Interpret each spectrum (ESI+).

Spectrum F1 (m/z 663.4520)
• 57.070/0.030
• 383.140/0.041 [C22H24O4P+]
• 439.202/0.289 [C26H32O4P+]
• 495.265/1.000 [C30H40O4P+]
• 551.327/0.332 [C34H48O4P+]
• 607.390/0.456 [C38H56O4P+]
• 607.492/0.014
• 663.452/0.665 [precursor]
Result: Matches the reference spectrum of Tris(2,4-di-tert-butylphenyl)phosphate. Formula C42H63O4P, ion [M+H]+, structure c1c(C(C)(C)C)ccc(OP(=O)(Oc2ccc(C(C)(C)C)cc2C(C)(C)C)Oc2ccc(C(C)(C)C)cc2C(C)(C)C)c1C(C)(C)C. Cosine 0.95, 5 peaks. Eluted at 1140 s.

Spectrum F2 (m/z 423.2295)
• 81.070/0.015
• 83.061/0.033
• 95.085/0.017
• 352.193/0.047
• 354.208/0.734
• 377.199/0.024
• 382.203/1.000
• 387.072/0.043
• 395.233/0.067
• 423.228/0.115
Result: Unknown. Eluted at 1147 s.

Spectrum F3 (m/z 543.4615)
• 81.070/0.203 [C6H9+]
• 95.086/0.240 [C7H11+]
• 121.101/0.207 [C9H13+]
• 135.117/0.223 [C10H15+]
• 235.205/0.263 [C16H27O+]
• 253.216/0.214 [C16H29O2+]
• 255.231/0.198 [C16H31O2+]
• 489.429/0.583 [C32H57O3+]
• 507.440/1.000 [C32H59O4+]
• 525.449/0.302
Result: Likely formula C32H62O6 ([M+H]+, ion C32H63O6+). Estimated probability 0.96. Eluted at 1157 s.

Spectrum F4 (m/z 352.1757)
• 55.055/0.035
• 69.070/0.128 [C5H9+]
• 71.086/0.030
• 83.086/0.087 [C6H11+]
• 97.101/0.090 [C7H13+]
• 111.117/0.070 [C8H15+]
• 167.993/0.750 [C7H6NS2+]
• 329.323/0.035
• 334.165/1.000 [C19H28NS2+]
• 352.176/0.419 [precursor]
Result: Likely formula C19H29NOS2 ([M+H]+, ion C19H30NOS2+). Estimated probability 0.95. Eluted at 1160 s.
Ranked candidates for C19H29NOS2 [M+H]+: 1-(1,3-benzothiazol-2-ylsulfanyl)dodecan-2-ol, CCCCCCCCCCC(O)CSc1nc2ccccc2s1, p=47%; CCCCCCCCCC(C)(O)CSc1nc2ccccc2s1 (in silico), p=3%; not listed, p=50%

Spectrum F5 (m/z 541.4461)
• 81.070/0.090 [C6H9+]
• 95.086/0.104 [C7H11+]
• 109.101/0.075 [C8H13+]
• 121.101/0.109 [C9H13+]
• 135.117/0.129 [C10H15+]
• 217.194/0.122 [C16H25+]
• 235.205/0.181 [C16H27O+]
• 253.215/0.126 [C16H29O2+]
• 487.414/0.205 [C32H55O3+]
• 505.424/1.000 [C32H57O4+]
Result: Likely formula C32H60O6 ([M+H]+, ion C32H61O6+). Estimated probability 0.76. Eluted at 1164 s.

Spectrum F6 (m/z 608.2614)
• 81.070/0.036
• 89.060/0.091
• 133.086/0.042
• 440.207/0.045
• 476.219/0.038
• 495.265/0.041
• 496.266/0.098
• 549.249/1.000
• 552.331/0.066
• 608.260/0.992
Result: Unassigned. Eluted at 1165 s.

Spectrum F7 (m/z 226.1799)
• 67.055/0.230 [C5H7+]
• 81.070/0.641 [C6H9+]
• 95.086/0.574 [C7H11+]
• 107.086/0.420 [C8H11+]
• 131.085/0.250 [C10H11+]
• 163.148/0.379 [C12H19+]
• 173.132/0.961 [C13H17+]
• 191.143/0.335 [C13H19O+]
• 209.153/0.435 [C13H21O2+]
• 226.180/1.000 [precursor]
Result: The ion is C13H24NO2+. Estimated probability 1.00. Eluted at 1187 s.

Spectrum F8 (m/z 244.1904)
• 81.070/0.397 [C6H9+]
• 83.086/0.509 [C6H11+]
• 95.086/0.202 [C7H11+]
• 97.101/0.465 [C7H13+]
• 107.086/0.156 [C8H11+]
• 121.101/0.227 [C9H13+]
• 163.148/1.000 [C12H19+]
• 181.158/0.982 [C12H21O+]
• 226.180/0.161 [C13H24NO2+]
• 244.190/0.313 [precursor]
Result: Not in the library, but it fragments like Brassylic acid (O=C(O)CCCCCCCCCCCC(=O)O) offset by -0.9840 = +HN -O. Likely C13H25NO3, observed as [M+H]+. Likely change: O replaced by NH (such as acid to amide). The scaffold is a hypothesis. Eluted at 1187 s.

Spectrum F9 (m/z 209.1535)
• 67.055/0.215 [C5H7+]
• 81.070/0.592 [C6H9+]
• 93.070/0.165 [C7H9+]
• 95.086/0.599 [C7H11+]
• 107.086/0.252 [C8H11+]
• 149.132/0.157 [C11H17+]
• 163.148/0.146 [C12H19+]
• 173.132/0.453 [C13H17+]
• 191.143/0.234 [C13H19O+]
• 209.153/1.000 [precursor]
Result: The ion is C13H21O2+. Estimated probability 1.00. Eluted at 1188 s.

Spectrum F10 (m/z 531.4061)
• 57.070/0.232
• 71.086/0.232 [C5H11+]
• 73.029/0.200 [C3H5O2+]
• 85.101/0.183 [C6H13+]
• 97.101/0.125 [C7H13+]
• 105.001/1.000 [C3H5O2S+]
• 111.117/0.124 [C8H15+]
• 253.104/0.247
• 345.208/0.198
• 531.402/0.662 [precursor]
Result: Level 3: C30H58O5S | [M+H]+ | C(=O)(CCSCCC(=O)OCCCCCCC(O)CCCCC)OCCCCCCCCCCCC or isomer Chain, branch and double-bond positions are not determined. Eluted at 1203 s.

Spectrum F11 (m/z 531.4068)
• 57.070/0.269
• 71.086/0.269 [C5H11+]
• 73.029/0.153 [C3H5O2+]
• 85.101/0.197 [C6H13+]
• 97.101/0.102 [C7H13+]
• 105.001/1.000 [C3H5O2S+]
• 111.117/0.135 [C8H15+]
• 273.188/0.153 [C15H29O2S+]
• 291.198/0.108 [C15H31O3S+]
• 345.209/0.190 [C18H33O4S+]
Result: Level 3: C30H58O5S | [M+H]+ | C(=O)(CCSCCC(=O)OCCCCCCC(O)CCCCC)OCCCCCCCCCCCC or isomer Chain isomers are possible. Eluted at 1237 s.

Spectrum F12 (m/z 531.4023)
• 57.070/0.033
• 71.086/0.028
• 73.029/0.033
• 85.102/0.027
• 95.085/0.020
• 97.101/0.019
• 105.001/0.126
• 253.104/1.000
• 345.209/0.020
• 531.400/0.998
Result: No annotation. Eluted at 1261 s.

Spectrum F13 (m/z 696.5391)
• 95.086/0.037
• 245.226/0.041 [C18H29+]
• 250.252/0.076 [C17H32N+]
• 262.252/1.000 [C18H32N+]
• 272.258/0.040
• 280.263/0.077 [C18H34NO+]
• 516.476/0.352 [C34H62NO2+]
• 518.492/0.078 [C34H64NO2+]
• 534.487/0.103 [C34H64NO3+]
• 696.539/0.548 [precursor]
Result: Likely formula C40H73NO8 ([M+H]+, ion C40H74NO8+). Class: Sphingolipids. Estimated probability 0.98. Eluted at 1268 s.

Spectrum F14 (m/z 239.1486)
• 87.044/0.011
• 89.060/1.000 [C4H9O2+]
• 107.070/0.034
• 130.086/0.042
• 133.086/0.505 [C6H13O3+]
• 151.096/0.047 [C6H15O4+]
• 177.112/0.064 [C8H17O4+]
• 195.123/0.023
• 239.148/0.136 [precursor]
Result: The ion is C10H23O6+. Estimated probability 1.00. Eluted at 1273 s.

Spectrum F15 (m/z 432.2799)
• 68.041/0.060
• 87.044/0.060 [C4H7O2+]
• 89.060/0.838 [C4H9O2+]
• 107.071/0.030
• 131.070/0.032
• 133.086/0.680 [C6H13O3+]
• 177.112/0.180 [C8H17O4+]
• 221.138/0.038
• 415.253/1.000 [C18H39O10+]
• 432.279/0.294 [precursor]
Result: Nonaethylene glycol, OCCOCCOCCOCCOCCOCCOCCOCCOCCO or a close isomer (C18H38O10, [M+NH4]+). Class: Organooxygen compounds. Estimated probability 0.93. Eluted at 1288 s.
Ranked candidates for C18H38O10 [M+NH4]+: Nonaethylene glycol, OCCOCCOCCOCCOCCOCCOCCOCCOCCO, p=43%; not listed, p=57%

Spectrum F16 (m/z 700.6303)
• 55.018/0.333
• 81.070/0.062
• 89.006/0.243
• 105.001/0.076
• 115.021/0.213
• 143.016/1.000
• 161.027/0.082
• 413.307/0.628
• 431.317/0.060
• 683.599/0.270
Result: No confident match or formula. Eluted at 1296 s.

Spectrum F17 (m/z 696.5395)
• 121.101/0.040 [C9H13+]
• 245.226/0.048 [C18H29+]
• 250.252/0.074 [C17H32N+]
• 262.252/1.000 [C18H32N+]
• 272.259/0.036
• 280.263/0.070 [C18H34NO+]
• 516.476/0.363 [C34H62NO2+]
• 518.492/0.088 [C34H64NO2+]
• 534.486/0.103 [C34H64NO3+]
• 696.539/0.567 [precursor]
Result: The ion is C40H74NO8+. Estimated probability 1.00. Eluted at 1315 s.

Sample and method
Organism or sample type: Solanum swartzianum
Acquired on: Q Exactive Plus
Preparation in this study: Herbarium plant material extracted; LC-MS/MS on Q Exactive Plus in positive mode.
Method: positive mode, Q Exactive Plus
Material: herbarium plant specimen
Project: RFA Herbarium Solanum samples 2018
